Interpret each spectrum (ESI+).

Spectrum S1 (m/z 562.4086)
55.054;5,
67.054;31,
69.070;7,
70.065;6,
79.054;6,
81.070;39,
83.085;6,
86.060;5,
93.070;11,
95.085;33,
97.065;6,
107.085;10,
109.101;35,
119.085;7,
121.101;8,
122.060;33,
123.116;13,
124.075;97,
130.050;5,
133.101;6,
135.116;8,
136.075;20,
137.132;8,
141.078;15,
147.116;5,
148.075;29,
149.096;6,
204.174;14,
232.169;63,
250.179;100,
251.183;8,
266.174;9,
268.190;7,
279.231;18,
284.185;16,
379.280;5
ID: Fragment formulas: 250.179 C15H24NO2+, 232.169 C15H22NO+, 109.101 C8H13+, 95.085 C7H11+, 81.070 C6H9+, 67.054 C5H7+. The ion is best explained as C33H56NO6+. RT = 8.2 min

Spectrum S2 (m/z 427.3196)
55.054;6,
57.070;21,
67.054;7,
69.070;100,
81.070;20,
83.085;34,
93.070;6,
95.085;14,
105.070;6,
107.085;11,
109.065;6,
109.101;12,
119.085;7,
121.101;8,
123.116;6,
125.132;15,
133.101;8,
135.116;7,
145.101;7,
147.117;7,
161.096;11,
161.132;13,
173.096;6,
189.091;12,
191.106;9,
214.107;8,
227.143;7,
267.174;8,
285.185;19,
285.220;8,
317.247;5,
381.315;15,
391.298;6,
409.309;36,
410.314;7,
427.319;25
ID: Main product ions: 409.309 C28H41O2+, 83.085 C6H11+, 69.070 C5H9+. C28H43O3+; most likely C28H42O3 as [M+H]+. No structure assigned. RT = 8.2 min.
Structure candidates for C28H42O3 [M+H]+, most likely first: 5,8-Epidioxyergosta-6,9(11),22-trien-3-ol, CC(C)C(C)C=CC(C)C1CCC2C34C=CC5(CC(O)CCC5(C)C3=CCC12C)OO4 (7%) | CC(C)C(C)C=CC(C)C1CCC2C3C(=O)C4OC45CC(O)CCC5(C)C3=CCC12C (6%) | not listed (87%)

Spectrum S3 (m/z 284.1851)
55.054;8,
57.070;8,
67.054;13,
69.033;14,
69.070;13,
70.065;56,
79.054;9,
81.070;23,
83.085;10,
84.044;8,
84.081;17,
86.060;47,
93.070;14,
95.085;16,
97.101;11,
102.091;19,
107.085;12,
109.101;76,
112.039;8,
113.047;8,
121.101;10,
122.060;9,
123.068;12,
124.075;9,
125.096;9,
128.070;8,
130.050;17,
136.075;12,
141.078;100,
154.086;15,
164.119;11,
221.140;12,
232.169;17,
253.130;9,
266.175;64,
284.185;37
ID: Main product ions: 266.175 C15H24NO3+, 109.101 C8H13+, 86.060 C4H8NO+, 70.065 C4H8N+. Ion formula C15H26NO4+; adduct and structure open. RT = 8.2 min

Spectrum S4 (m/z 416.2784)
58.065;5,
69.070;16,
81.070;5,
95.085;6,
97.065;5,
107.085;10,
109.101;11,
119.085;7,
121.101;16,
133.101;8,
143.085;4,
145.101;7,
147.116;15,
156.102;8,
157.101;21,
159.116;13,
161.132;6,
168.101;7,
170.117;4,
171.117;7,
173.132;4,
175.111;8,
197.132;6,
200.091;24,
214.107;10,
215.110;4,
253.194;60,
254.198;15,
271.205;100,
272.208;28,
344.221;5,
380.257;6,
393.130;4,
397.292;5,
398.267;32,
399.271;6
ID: Main product ions: 398.267 C25H36NO3+, 271.205 C19H27O+, 253.194 C19H25+, 200.091 C9H14NO4+. C25H38NO4+; most likely C25H37NO4 as [M+H]+. No structure assigned. RT = 8.2 min.
Structure candidates for C25H37NO4 [M+H]+, most likely first: CC1CC(C)C2C(C=CC(C3(C)OC3C)C2C(=O)C2=C(O)C(C(C)C)N(C)C2=O)C1 (35%) | not listed (65%)

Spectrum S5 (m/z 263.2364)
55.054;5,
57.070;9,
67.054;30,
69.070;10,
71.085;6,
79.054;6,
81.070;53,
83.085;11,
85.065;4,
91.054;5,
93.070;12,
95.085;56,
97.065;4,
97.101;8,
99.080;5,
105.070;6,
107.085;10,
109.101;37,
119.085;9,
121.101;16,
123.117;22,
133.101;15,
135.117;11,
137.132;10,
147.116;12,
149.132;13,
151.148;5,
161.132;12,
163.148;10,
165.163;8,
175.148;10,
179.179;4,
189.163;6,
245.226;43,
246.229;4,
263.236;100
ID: Assigned ions: 95.085 C7H11+, 81.070 C6H9+. Ion formula C18H31O+; adduct and structure open. RT = 8.2 min

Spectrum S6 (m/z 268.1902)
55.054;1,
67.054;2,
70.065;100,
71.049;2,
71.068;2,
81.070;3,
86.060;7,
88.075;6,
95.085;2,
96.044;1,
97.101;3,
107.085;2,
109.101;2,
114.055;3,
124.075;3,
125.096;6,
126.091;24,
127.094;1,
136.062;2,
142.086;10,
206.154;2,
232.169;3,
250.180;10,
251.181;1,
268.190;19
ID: Main product ions: 126.091 C7H12NO+, 70.065 C4H8N+. Ion formula C15H26NO3+; adduct and structure open. RT = 8.3 min.
Structure candidates for C15H25NO3 [M+H]+, most likely first: 1-(2-hydroxypyrrolidin-1-yl)-2-methyldec-8-ene-1,3-dione, CC=CCCCCC(=O)C(C)C(=O)N1CCCC1O (8%) | CC=CC(O)CCCC1OC2CCCN2C(=O)C1C (4%) | not listed (88%)

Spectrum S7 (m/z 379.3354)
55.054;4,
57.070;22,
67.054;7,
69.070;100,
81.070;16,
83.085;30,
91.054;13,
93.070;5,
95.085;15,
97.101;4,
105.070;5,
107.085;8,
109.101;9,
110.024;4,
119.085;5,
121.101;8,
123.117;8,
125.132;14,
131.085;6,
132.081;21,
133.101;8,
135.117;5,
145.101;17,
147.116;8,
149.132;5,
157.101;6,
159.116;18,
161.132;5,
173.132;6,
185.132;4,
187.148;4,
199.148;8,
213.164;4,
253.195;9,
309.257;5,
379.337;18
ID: Fragments: 83.085 C6H11+, 69.070 C5H9+, 57.070 C4H9+. Ion formula C28H43+; adduct and structure open. Class: Steroids and steroid derivatives. RT = 8.3 min.
Structure candidates, most likely first: Ergosterol, CC(C)C(C)C=CC(C)C1CCC2C3=CC=C4CC(O)CCC4(C)C3CCC21C as [M+H-H2O]+ (26%) | CC(C)C(C)C=CC(C)C1CCC2C3C(O)C=C4CC(O)CCC4(C)C3CCC12C as [M+H-2H2O]+ (8%) | CC1=C(C=CC2=CCCC3(C)C2CCC3C(C)C=CC(C)C(C)C)CC(O)CC1 as [M+H-H2O]+ (4%) | ergosta-7,22-diene-3beta,6beta-diol, CC(C)C(C)C=CC(C)C1CCC2C3=CC(O)C4CC(O)CCC4(C)C3CCC21C as [M+H-2H2O]+ (3%) | not listed (59%)

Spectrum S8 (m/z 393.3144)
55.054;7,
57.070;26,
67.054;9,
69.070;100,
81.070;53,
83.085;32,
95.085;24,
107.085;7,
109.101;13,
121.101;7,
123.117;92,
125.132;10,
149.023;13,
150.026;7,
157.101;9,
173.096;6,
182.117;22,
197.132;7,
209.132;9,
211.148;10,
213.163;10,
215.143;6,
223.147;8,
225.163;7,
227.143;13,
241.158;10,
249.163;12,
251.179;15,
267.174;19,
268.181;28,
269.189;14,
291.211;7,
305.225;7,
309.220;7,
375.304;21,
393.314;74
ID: Peaks explained: 123.117 C9H15+, 83.085 C6H11+, 81.070 C6H9+, 69.070 C5H9+. Ion formula C28H41O+; adduct and structure open. Class: Steroids and steroid derivatives. RT = 8.3 min

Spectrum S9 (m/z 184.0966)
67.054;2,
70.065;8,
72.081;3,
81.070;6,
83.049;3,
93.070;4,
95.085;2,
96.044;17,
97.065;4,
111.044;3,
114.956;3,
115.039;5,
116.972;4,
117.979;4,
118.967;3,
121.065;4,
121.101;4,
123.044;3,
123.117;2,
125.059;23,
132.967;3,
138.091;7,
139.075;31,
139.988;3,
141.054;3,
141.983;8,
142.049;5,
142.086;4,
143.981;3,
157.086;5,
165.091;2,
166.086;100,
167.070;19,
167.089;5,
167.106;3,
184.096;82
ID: Assigned ions: 167.070 C9H11O3+, 166.086 C9H12NO2+, 139.075 C8H11O2+, 125.059 C7H9O2+. C9H14NO3+; most likely C9H13NO3 as [M+H]+. No structure assigned. RT = 8.3 min.
Structure candidates for C9H13NO3 [M+H]+, most likely first: 3-Aipta, CC(=O)C1=C(O)C(C(C)C)NC1=O (16%) | not listed (84%)

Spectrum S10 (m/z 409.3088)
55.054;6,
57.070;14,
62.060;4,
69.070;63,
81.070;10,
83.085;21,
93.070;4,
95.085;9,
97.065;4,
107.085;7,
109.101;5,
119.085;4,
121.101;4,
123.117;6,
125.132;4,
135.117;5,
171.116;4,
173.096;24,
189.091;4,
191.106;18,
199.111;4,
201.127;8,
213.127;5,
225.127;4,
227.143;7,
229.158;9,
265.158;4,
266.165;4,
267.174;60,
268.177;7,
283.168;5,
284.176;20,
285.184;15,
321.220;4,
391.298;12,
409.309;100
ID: Ion formula C28H41O2+; adduct and structure open. RT = 8.3 min

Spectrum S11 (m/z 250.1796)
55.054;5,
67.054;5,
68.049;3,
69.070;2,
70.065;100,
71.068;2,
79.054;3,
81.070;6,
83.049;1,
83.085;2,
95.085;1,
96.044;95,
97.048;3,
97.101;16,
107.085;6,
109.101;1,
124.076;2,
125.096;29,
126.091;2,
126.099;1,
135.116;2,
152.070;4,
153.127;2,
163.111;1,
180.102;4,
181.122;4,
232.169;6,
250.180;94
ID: Assigned ions: 96.044 C5H6NO+, 70.065 C4H8N+. Ion formula C15H24NO2+; adduct and structure open. Class: Organooxygen compounds. RT = 8.4 min

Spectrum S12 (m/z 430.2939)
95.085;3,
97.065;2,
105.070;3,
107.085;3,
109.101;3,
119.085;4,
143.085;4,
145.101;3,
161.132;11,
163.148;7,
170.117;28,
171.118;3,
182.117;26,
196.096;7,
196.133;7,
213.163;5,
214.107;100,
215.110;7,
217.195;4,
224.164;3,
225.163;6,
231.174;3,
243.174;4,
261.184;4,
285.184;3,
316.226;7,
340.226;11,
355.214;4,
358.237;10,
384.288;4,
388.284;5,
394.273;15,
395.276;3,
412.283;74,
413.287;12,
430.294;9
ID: C26H39NO4, [M+H]+, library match (level 2). SMILES CCC(C)c1c(O)c(C(=O)C2C3C(C)CC(C)CC3C=CC2C2(C)OC2C)c(O)n1C. RT = 8.4 min

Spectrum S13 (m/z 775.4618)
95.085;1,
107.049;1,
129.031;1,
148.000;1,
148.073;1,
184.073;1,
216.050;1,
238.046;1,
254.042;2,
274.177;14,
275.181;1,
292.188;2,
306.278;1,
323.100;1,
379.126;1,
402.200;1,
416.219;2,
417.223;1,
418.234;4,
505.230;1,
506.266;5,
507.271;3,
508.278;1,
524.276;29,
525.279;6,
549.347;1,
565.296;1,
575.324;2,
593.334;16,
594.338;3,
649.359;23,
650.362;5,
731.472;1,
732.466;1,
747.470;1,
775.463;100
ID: No confident match or formula. RT = 8.4 min

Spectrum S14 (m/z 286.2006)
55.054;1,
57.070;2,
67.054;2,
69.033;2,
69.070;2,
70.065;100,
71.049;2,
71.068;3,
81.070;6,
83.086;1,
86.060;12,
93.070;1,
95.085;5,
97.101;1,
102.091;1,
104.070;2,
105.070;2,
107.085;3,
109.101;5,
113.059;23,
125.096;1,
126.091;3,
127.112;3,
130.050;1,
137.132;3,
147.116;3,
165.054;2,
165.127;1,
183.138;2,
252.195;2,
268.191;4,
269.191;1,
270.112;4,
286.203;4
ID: Peaks explained: 113.059 C6H9O2+, 70.065 C4H8N+. Ion formula C15H28NO4+; adduct and structure open. RT = 8.4 min

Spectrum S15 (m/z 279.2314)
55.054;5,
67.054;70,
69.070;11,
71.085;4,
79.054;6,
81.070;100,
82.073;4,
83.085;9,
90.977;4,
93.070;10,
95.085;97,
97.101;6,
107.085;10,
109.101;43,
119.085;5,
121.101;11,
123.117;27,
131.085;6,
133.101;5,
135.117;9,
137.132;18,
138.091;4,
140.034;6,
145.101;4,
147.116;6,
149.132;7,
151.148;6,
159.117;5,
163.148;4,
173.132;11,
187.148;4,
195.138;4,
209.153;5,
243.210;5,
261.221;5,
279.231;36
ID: Assigned ions: 95.085 C7H11+, 81.070 C6H9+, 67.054 C5H7+. Ion formula C18H31O2+; adduct and structure open. RT = 8.4 min

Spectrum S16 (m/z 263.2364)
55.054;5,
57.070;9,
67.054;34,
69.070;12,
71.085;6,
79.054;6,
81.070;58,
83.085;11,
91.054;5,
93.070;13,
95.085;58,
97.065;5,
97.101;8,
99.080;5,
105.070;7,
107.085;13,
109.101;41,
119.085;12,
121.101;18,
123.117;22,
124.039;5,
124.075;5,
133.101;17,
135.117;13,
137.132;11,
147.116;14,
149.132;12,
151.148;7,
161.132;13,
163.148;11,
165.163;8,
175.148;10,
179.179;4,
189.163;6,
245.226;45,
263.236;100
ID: Main product ions: 245.226 C18H29+, 123.117 C9H15+, 109.101 C8H13+, 95.085 C7H11+, 81.070 C6H9+, 67.054 C5H7+. Ion formula C18H31O+; adduct and structure open. RT = 8.4 min

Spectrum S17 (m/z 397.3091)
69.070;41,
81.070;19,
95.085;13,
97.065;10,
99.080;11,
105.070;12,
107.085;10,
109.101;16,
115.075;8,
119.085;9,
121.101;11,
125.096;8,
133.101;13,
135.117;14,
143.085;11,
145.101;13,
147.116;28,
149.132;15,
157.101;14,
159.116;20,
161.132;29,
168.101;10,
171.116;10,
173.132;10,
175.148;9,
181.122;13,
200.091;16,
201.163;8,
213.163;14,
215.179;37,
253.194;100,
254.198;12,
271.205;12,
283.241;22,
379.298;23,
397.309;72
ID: Peaks explained: 253.194 C19H25+, 215.179 C16H23+, 69.070 C5H9+. Ion formula C27H41O2+; adduct and structure open. RT = 8.4 min

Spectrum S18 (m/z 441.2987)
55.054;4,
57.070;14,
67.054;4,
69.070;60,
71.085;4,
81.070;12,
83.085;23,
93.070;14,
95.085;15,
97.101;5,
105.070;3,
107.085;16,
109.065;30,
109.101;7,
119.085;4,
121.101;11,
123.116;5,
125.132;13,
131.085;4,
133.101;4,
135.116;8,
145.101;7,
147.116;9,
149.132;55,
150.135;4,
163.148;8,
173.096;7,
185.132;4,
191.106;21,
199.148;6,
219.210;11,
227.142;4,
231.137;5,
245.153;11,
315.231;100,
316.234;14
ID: Fragments: 315.231 C21H31O2+, 149.132 C11H17+, 109.065 C7H9O+, 69.070 C5H9+. Ion formula probably C28H41O4+. RT = 8.5 min

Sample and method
Species named by the depositors: Alternaria
Mass spectrometer: Q Exactive
Run details: material: fungal culture extract; time: 3 weeks; method: C18 reverse phase, positive ESI, Q Exactive; extract: ethyl acetate
Title: Chemical and Genetic Fungal Diversity
Repository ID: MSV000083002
